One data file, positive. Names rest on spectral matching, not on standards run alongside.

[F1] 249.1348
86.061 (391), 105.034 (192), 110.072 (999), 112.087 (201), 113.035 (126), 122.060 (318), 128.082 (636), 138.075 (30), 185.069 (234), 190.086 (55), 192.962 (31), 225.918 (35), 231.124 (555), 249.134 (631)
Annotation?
Best ion formula, uncertain: C12H17N4O2+. Observed at 1.8 min.
Peak formulas, by exact mass: 86.061 = C4H8NO+; 105.034 = C7H5O+; 110.072 = C5H8N3+; 112.087 = C5H10N3+; 113.035 = C4H5N2O2+; 122.060 = C7H8NO+; 128.082 = C5H10N3O+; 190.086 = C11H12NO2+ (loss of CH5N3); 231.124 = C12H15N4O+ (loss of H2O); 249.134 = C12H17N4O2+ (precursor)

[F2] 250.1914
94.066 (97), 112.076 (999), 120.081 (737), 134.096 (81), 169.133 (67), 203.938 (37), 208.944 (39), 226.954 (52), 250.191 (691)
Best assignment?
The ion is C14H24N3O+. Observed at 1.5 min.
Peak formulas, by exact mass: 94.066 = C6H8N+; 112.076 = C6H10NO+; 120.081 = C8H10N+; 134.096 = C9H12N+; 169.133 = C9H17N2O+ (loss of C5H7N); 250.191 = C14H24N3O+ (precursor)

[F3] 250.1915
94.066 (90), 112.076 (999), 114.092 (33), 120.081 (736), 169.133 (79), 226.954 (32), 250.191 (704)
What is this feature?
The ion is C14H24N3O+. Observed at 1.1 min.
Peak formulas, by exact mass: 94.066 = C6H8N+; 112.076 = C6H10NO+; 120.081 = C8H10N+; 169.133 = C9H17N2O+ (loss of C5H7N); 250.191 = C14H24N3O+ (precursor)

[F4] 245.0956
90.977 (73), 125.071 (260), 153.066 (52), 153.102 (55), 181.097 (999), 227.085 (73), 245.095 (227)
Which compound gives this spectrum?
The ion is C10H17N2O3S+. Observed at 1.2 min.
Peak formulas, by exact mass: 125.071 = C6H9N2O+; 153.066 = C7H9N2O2+ (loss of C3H8OS); 153.102 = C8H13N2O+ (loss of C2H4O2S); 181.097 = C9H13N2O2+ (loss of CH4OS); 227.085 = C10H15N2O2S+ (loss of H2O); 245.095 = C10H17N2O3S+ (precursor)

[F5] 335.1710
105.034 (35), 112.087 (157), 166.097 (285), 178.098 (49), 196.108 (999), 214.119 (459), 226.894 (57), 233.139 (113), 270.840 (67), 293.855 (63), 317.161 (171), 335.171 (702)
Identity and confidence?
Best ion formula, uncertain: C16H23N4O4+. Observed at 2.0 min.
Peak formulas, by exact mass: 112.087 = C5H10N3+; 166.097 = C8H12N3O+; 178.098 = C9H12N3O+; 196.108 = C9H14N3O2+; 214.119 = C9H16N3O3+; 233.139 = C12H17N4O+; 317.161 = C16H21N4O3+ (loss of H2O); 335.171 = C16H23N4O4+ (precursor)

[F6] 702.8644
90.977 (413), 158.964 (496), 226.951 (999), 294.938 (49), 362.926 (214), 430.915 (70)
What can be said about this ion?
Unassigned. Observed at 0.8 min.

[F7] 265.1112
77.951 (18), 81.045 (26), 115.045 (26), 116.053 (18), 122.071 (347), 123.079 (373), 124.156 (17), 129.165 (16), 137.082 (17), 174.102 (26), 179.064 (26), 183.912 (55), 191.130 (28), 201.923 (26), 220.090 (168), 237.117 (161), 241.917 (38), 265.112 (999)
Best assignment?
The ion is C12H17N4OS+. Observed at 1.9 min.
Peak formulas, by exact mass: 81.045 = C4H5N2+; 116.053 = C5H10NS+; 122.071 = C6H8N3+; 123.079 = C6H9N3+•; 137.082 = C6H9N4+; 174.102 = C10H12N3+ (loss of C2H5NOS); 179.064 = C9H11N2S+ (loss of C3H6N2O); 191.130 = C10H15N4+ (loss of C2H2OS); 220.090 = C11H14N3S+ (loss of CH3NO); 237.117 = C11H17N4S+ (loss of CO); 265.112 = C12H17N4OS+ (precursor)

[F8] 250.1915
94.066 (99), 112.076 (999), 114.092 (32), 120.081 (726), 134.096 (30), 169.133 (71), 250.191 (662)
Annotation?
The ion is C14H24N3O+. Observed at 1.3 min.
Peak formulas, by exact mass: 94.066 = C6H8N+; 112.076 = C6H10NO+; 120.081 = C8H10N+; 169.133 = C9H17N2O+ (loss of C5H7N); 250.191 = C14H24N3O+ (precursor)

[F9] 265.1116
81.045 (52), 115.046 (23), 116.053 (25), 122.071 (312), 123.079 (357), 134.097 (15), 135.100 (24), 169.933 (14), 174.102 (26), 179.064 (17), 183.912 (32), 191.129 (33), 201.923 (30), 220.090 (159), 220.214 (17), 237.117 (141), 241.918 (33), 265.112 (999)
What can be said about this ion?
The ion is C12H17N4OS+. Observed at 1.8 min.
Peak formulas, by exact mass: 81.045 = C4H5N2+; 116.053 = C5H10NS+; 122.071 = C6H8N3+; 123.079 = C6H9N3+•; 134.097 = C9H12N+; 174.102 = C10H12N3+ (loss of C2H5NOS); 179.064 = C9H11N2S+ (loss of C3H6N2O); 191.129 = C10H15N4+ (loss of C2H2OS); 220.090 = C11H14N3S+ (loss of CH3NO); 237.117 = C11H17N4S+ (loss of CO); 265.112 = C12H17N4OS+ (precursor)

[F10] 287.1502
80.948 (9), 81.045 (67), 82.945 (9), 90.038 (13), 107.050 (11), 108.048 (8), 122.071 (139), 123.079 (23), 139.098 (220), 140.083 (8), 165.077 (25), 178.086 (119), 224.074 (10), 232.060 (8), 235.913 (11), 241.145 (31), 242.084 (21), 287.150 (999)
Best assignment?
Ion C15H19N4O2+, likely [M+H]+ of C15H18N4O2; structure open. Observed at 1.8 min.
Candidates for C15H18N4O2 [M+H]+, with the chance of each: Cc1ncc(CNC(=O)C(O)Cc2ccccc2)c(N)n1 (in silico) (23%); not listed (77%)
Peak formulas, by exact mass: 81.045 = C4H5N2+; 107.050 = C7H7O+; 122.071 = C6H8N3+; 123.079 = C6H9N3+•; 139.098 = C6H11N4+; 165.077 = C7H9N4O+; 178.086 = C10H12NO2+; 241.145 = C14H17N4+ (loss of CH2O2); 287.150 = C15H19N4O2+ (precursor)

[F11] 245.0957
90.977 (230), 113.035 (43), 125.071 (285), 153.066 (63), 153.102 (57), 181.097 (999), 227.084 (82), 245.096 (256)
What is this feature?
The ion is C10H17N2O3S+. Observed at 1.1 min.
Peak formulas, by exact mass: 113.035 = C4H5N2O2+; 125.071 = C6H9N2O+; 153.066 = C7H9N2O2+ (loss of C3H8OS); 153.102 = C8H13N2O+ (loss of C2H4O2S); 181.097 = C9H13N2O2+ (loss of CH4OS); 227.084 = C10H15N2O2S+ (loss of H2O); 245.096 = C10H17N2O3S+ (precursor)

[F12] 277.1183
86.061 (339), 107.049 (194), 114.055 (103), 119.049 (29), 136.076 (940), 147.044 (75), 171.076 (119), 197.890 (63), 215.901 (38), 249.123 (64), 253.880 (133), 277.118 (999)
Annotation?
The ion is C14H17N2O4+. Class: Carboxylic acids and derivatives. Observed at 2.0 min.
Peak formulas, by exact mass: 86.061 = C4H8NO+; 107.049 = C7H7O+; 114.055 = C5H8NO2+; 136.076 = C8H10NO+; 147.044 = C9H7O2+; 171.076 = C7H11N2O3+; 249.123 = C13H17N2O3+ (loss of CO); 277.118 = C14H17N2O4+ (precursor)

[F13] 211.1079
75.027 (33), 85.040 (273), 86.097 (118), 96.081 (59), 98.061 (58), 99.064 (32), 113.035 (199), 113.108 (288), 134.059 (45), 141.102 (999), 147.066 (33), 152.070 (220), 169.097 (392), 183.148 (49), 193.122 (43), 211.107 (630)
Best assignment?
The ion is C10H15N2O3+. Observed at 1.7 min.
Peak formulas, by exact mass: 85.040 = C3H5N2O+; 86.097 = C5H12N+; 96.081 = C6H10N+; 98.061 = C5H8NO+; 113.035 = C4H5N2O2+ (loss of C6H10O); 113.108 = C6H13N2+ (loss of C4H2O3); 134.059 = C8H8NO+ (loss of C2H7NO2); 141.102 = C7H13N2O+ (loss of C3H2O2); 152.070 = C8H10NO2+ (loss of C2H5NO); 169.097 = C8H13N2O2+ (loss of C2H2O); 211.107 = C10H15N2O3+ (precursor)

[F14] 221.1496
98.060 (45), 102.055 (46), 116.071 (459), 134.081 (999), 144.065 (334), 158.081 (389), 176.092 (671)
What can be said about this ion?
The ion is C9H21N2O4+. Observed at 1.1 min.
Peak formulas, by exact mass: 98.060 = C5H8NO+; 102.055 = C4H8NO2+; 116.071 = C5H10NO2+; 134.081 = C5H12NO3+ (loss of C4H9NO); 144.065 = C6H10NO3+ (loss of C3H11NO); 158.081 = C7H12NO3+ (loss of C2H9NO); 176.092 = C7H14NO4+ (loss of C2H7N)

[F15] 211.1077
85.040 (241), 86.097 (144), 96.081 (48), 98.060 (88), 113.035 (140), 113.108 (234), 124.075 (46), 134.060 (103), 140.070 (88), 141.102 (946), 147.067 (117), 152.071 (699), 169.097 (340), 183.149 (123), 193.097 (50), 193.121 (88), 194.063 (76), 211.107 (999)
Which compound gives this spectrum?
Ion C10H15N2O3+, likely [M+H]+ of C10H14N2O3; structure open. Observed at 1.5 min.
Peak formulas, by exact mass: 85.040 = C3H5N2O+; 86.097 = C5H12N+; 96.081 = C6H10N+; 98.060 = C5H8NO+; 113.035 = C4H5N2O2+ (loss of C6H10O); 113.108 = C6H13N2+ (loss of C4H2O3); 124.075 = C7H10NO+ (loss of C3H5NO2); 134.060 = C8H8NO+ (loss of C2H7NO2); 140.070 = C7H10NO2+ (loss of C3H5NO); 141.102 = C7H13N2O+ (loss of C3H2O2); 152.071 = C8H10NO2+ (loss of C2H5NO); 169.097 = C8H13N2O2+ (loss of C2H2O); 193.097 = C10H13N2O2+ (loss of H2O); 211.107 = C10H15N2O3+ (precursor)

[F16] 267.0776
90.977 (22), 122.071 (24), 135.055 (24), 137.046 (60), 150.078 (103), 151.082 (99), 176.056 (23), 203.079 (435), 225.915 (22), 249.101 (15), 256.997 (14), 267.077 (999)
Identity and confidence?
Ion C10H16N2NaO3S+, likely [M+Na]+ of C10H16N2O3S; structure open. Class: Carboxylic acids and derivatives. Another ion of the same compound would help confirm this. Observed at 1.2 min.
Peak formulas, by exact mass: 135.055 = C7H7N2O+; 203.079 = C9H12N2NaO2+ (loss of CH4OS); 267.077 = C10H16N2NaO3S+ (precursor)

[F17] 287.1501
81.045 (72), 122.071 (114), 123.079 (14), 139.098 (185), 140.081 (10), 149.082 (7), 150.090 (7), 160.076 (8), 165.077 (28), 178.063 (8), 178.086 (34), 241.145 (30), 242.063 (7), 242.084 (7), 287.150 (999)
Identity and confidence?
Ion C15H19N4O2+, likely [M+H]+ of C15H18N4O2; structure open. Observed at 2.0 min.
Candidates for C15H18N4O2 [M+H]+, with the chance of each: Cc1ncc(CNC(=O)C(O)Cc2ccccc2)c(N)n1 (in silico) (23%); not listed (77%)
Peak formulas, by exact mass: 81.045 = C4H5N2+; 122.071 = C6H8N3+; 139.098 = C6H11N4+; 140.081 = C6H10N3O+; 160.076 = C10H10NO+; 165.077 = C7H9N4O+; 178.086 = C10H12NO2+; 241.145 = C14H17N4+ (loss of CH2O2); 287.150 = C15H19N4O2+ (precursor)

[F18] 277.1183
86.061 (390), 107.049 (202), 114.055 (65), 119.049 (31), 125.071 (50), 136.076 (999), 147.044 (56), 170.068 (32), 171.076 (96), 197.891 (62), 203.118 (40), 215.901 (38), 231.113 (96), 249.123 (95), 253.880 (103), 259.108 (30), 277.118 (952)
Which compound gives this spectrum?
The ion is C14H17N2O4+. Observed at 2.0 min.
Peak formulas, by exact mass: 86.061 = C4H8NO+; 107.049 = C7H7O+; 114.055 = C5H8NO2+; 125.071 = C6H9N2O+; 136.076 = C8H10NO+; 147.044 = C9H7O2+; 171.076 = C7H11N2O3+; 203.118 = C12H15N2O+ (loss of C2H2O3); 231.113 = C13H15N2O2+ (loss of CH2O2); 249.123 = C13H17N2O3+ (loss of CO); 277.118 = C14H17N2O4+ (precursor)

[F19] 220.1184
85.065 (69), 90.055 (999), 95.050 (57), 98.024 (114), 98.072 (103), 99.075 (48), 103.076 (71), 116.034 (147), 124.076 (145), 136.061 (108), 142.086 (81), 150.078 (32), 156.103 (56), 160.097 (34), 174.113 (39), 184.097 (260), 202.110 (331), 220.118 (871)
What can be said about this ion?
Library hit: pantothenic acid; C9H17NO5; [M+H]+; CC(C)(CO)C(O)C(=O)NCCC(=O)O. Observed at 1.4 min.
Peak formulas, by exact mass: 85.065 = C5H9O+; 90.055 = C3H8NO2+; 95.050 = C6H7O+; 98.024 = C4H4NO2+; 103.076 = C5H11O2+ from *C(O)C(C)(C)CO; 116.034 = C4H6NO3+ from *C(=O)NCCC(=O)O; 124.076 = C7H10NO+ (loss of C2H8O4); 142.086 = C7H12NO2+ (loss of C2H6O3); 156.103 = C8H14NO2+ (loss of CH2O2 + H2O); 160.097 = C7H14NO3+ from *CNC(=O)C(O)C(C)(C)CO; 174.113 = C8H16NO3+ (loss of CH2O2); 184.097 = C9H14NO3+ (loss of 2 H2O); 220.118 = C9H18NO5+ (precursor)

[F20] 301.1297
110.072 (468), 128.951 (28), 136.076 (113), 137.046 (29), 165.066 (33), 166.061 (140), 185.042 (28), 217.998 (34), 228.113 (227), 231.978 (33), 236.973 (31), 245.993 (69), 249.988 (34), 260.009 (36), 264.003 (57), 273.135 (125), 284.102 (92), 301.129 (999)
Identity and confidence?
The ion is C15H17N4O3+. Observed at 1.0 min.
Candidates, with the chance of each: YH dipeptide, NC(Cc1ccc(O)cc1)C(=O)NC(Cc1cnc[nH]1)C(=O)O as [M+H-H2O]+ (24%); histidyltyrosine, NC(Cc1cnc[nH]1)C(=O)NC(Cc1ccc(O)cc1)C(=O)O as [M+H-H2O]+ (5%); O=C1NC(Cc2cnc[nH]2)C(=O)NC1Cc1ccc(O)cc1 as [M+H]+ (in silico) (3%); not listed (68%)
Peak formulas, by exact mass: 110.072 = C5H8N3+; 136.076 = C8H10NO+; 137.046 = C5H5N4O+; 165.066 = C8H9N2O2+; 166.061 = C7H8N3O2+; 228.113 = C13H14N3O+ (loss of C2H3NO2); 273.135 = C14H17N4O2+ (loss of CO); 284.102 = C15H14N3O3+ (loss of NH3); 301.129 = C15H17N4O3+ (precursor)

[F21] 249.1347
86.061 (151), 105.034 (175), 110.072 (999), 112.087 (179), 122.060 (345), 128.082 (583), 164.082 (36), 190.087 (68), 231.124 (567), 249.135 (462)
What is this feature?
Best ion formula, uncertain: C12H17N4O2+. Observed at 2.0 min.
Peak formulas, by exact mass: 86.061 = C4H8NO+; 105.034 = C7H5O+; 110.072 = C5H8N3+; 112.087 = C5H10N3+; 122.060 = C7H8NO+; 128.082 = C5H10N3O+; 190.087 = C11H12NO2+ (loss of CH5N3); 231.124 = C12H15N4O+ (loss of H2O); 249.135 = C12H17N4O2+ (precursor)

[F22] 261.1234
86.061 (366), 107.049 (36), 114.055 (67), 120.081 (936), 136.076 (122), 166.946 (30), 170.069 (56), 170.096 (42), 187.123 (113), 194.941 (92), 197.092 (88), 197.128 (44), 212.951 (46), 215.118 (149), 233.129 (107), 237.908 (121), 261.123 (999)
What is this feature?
The ion is C14H17N2O3+. Class: Carboxylic acids and derivatives. Observed at 0.6 min.
Peak formulas, by exact mass: 86.061 = C4H8NO+; 114.055 = C5H8NO2+; 120.081 = C8H10N+; 136.076 = C8H10NO+; 170.096 = C12H12N+ (loss of C2H5NO3); 187.123 = C12H15N2+ (loss of C2H2O3); 197.092 = C9H13N2O3+ (loss of C5H4); 215.118 = C13H15N2O+ (loss of CH2O2); 233.129 = C13H17N2O2+ (loss of CO); 261.123 = C14H17N2O3+ (precursor)

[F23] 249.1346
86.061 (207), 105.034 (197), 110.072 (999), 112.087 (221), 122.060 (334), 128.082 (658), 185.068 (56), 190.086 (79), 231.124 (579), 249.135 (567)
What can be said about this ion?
Best ion formula, uncertain: C12H17N4O2+. Observed at 1.9 min.
Peak formulas, by exact mass: 86.061 = C4H8NO+; 105.034 = C7H5O+; 110.072 = C5H8N3+; 112.087 = C5H10N3+; 122.060 = C7H8NO+; 128.082 = C5H10N3O+; 190.086 = C11H12NO2+ (loss of CH5N3); 231.124 = C12H15N4O+ (loss of H2O); 249.135 = C12H17N4O2+ (precursor)

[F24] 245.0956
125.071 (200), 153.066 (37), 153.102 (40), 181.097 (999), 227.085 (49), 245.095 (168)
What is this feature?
The ion is C10H17N2O3S+. Observed at 1.3 min.
Peak formulas, by exact mass: 125.071 = C6H9N2O+; 181.097 = C9H13N2O2+ (loss of CH4OS); 227.085 = C10H15N2O2S+ (loss of H2O); 245.095 = C10H17N2O3S+ (precursor)

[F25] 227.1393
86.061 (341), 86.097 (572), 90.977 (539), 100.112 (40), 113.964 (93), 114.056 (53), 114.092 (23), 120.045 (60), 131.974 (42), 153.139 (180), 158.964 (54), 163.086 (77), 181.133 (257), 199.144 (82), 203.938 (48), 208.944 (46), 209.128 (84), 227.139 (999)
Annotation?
Ion C11H19N2O3+, likely [M+H]+ of C11H18N2O3; structure open. Observed at 0.6 min.
Candidates for C11H18N2O3 [M+H]+, with the chance of each: cyclo(L-Leu-L-4-Hyp), CC(C)CC1NC(=O)C2CC(O)CN2C1=O (9%); CCC(C)C1NC(=O)C2CC(O)CN2C1=O (8%); CC(C)CC1NC(=O)C2C(O)CCN2C1=O (7%); CC(C)CC1N=C(O)C2CCC(O)N2C1=O (3%); not listed (73%)
Peak formulas, by exact mass: 86.061 = C4H8NO+; 86.097 = C5H12N+; 100.112 = C6H14N+; 114.056 = C5H8NO2+; 114.092 = C6H12NO+; 120.045 = C7H6NO+; 153.139 = C9H17N2+ (loss of C2H2O3); 163.086 = C9H11N2O+ (loss of C2H8O2); 181.133 = C10H17N2O+ (loss of CH2O2); 199.144 = C10H19N2O2+ (loss of CO); 209.128 = C11H17N2O2+ (loss of H2O); 227.139 = C11H19N2O3+ (precursor)

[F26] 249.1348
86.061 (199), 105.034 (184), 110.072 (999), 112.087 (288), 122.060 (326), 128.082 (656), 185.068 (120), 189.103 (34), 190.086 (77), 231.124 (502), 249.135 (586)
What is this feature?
Best ion formula, uncertain: C12H17N4O2+. Observed at 1.9 min.
Peak formulas, by exact mass: 86.061 = C4H8NO+; 105.034 = C7H5O+; 110.072 = C5H8N3+; 112.087 = C5H10N3+; 122.060 = C7H8NO+; 128.082 = C5H10N3O+; 190.086 = C11H12NO2+ (loss of CH5N3); 231.124 = C12H15N4O+ (loss of H2O); 249.135 = C12H17N4O2+ (precursor)

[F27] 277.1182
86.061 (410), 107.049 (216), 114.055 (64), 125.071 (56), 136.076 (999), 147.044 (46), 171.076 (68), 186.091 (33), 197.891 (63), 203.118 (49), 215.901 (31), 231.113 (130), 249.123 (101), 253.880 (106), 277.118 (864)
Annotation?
The ion is C14H17N2O4+. Observed at 1.9 min.
Peak formulas, by exact mass: 86.061 = C4H8NO+; 107.049 = C7H7O+; 114.055 = C5H8NO2+; 125.071 = C6H9N2O+; 136.076 = C8H10NO+; 147.044 = C9H7O2+; 171.076 = C7H11N2O3+; 203.118 = C12H15N2O+ (loss of C2H2O3); 231.113 = C13H15N2O2+ (loss of CH2O2); 249.123 = C13H17N2O3+ (loss of CO); 277.118 = C14H17N2O4+ (precursor)

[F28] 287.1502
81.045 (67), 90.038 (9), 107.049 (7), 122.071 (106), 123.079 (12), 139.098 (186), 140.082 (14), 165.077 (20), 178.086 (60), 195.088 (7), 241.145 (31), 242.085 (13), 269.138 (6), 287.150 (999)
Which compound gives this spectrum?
Ion C15H19N4O2+, likely [M+H]+ of C15H18N4O2; structure open. Observed at 1.9 min.
Candidates for C15H18N4O2 [M+H]+, with the chance of each: Cc1ncc(CNC(=O)C(O)Cc2ccccc2)c(N)n1 (in silico) (23%); not listed (77%)
Peak formulas, by exact mass: 81.045 = C4H5N2+; 122.071 = C6H8N3+; 139.098 = C6H11N4+; 140.082 = C6H10N3O+; 165.077 = C7H9N4O+; 178.086 = C10H12NO2+; 241.145 = C14H17N4+ (loss of CH2O2); 287.150 = C15H19N4O2+ (precursor)

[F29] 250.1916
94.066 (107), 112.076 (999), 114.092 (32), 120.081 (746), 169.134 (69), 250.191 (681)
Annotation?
The ion is C14H24N3O+. Observed at 1.2 min.
Peak formulas, by exact mass: 94.066 = C6H8N+; 112.076 = C6H10NO+; 120.081 = C8H10N+; 169.134 = C9H17N2O+ (loss of C5H7N); 250.191 = C14H24N3O+ (precursor)

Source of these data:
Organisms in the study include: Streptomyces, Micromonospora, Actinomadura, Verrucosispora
Acquired on: Q Exactive
Extract: ethyl acetate
Time: 7 days
Material: bacterial culture crude extract
Strain: PTE-061
Method: Q Exactive, C18, positive mode
Medium: medium A1
Project: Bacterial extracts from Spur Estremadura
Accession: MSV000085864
